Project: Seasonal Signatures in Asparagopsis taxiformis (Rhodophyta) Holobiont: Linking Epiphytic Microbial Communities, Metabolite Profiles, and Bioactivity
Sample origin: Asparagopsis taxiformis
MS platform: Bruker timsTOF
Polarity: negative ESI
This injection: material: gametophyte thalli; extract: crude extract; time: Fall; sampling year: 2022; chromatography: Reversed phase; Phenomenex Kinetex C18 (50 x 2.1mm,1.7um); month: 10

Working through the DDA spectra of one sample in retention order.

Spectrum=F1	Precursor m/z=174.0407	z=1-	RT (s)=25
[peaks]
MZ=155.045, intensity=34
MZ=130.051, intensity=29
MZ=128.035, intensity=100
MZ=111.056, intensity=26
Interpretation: Ion formula C6H8NO5-; adduct and structure open. Estimated probability 0.98.
Annotated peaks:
  130.051 = C5H8NO3-
  128.035 = C5H6NO3-

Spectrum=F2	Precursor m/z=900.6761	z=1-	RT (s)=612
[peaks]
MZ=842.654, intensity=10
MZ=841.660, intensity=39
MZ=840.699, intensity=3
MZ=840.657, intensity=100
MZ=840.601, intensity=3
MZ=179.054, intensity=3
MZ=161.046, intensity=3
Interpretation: Likely formula C48H91NO10 ([M+CH3COO]-, ion C50H94NO12-). Estimated probability 0.98.
Annotated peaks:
  840.657 = C48H90NO10-

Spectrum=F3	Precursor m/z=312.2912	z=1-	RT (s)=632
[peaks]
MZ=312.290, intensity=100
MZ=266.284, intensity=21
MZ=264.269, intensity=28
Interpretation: Ion formula C19H38NO2-; adduct and structure open. Estimated probability 1.00.
Annotated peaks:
  312.290 = C19H38NO2- precursor
  264.269 = C18H34N-

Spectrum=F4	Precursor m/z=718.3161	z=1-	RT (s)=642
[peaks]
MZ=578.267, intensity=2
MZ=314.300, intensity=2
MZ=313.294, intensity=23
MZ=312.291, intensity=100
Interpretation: Formula only (level 4): C38H44F3N7O2S, [M-H]-.
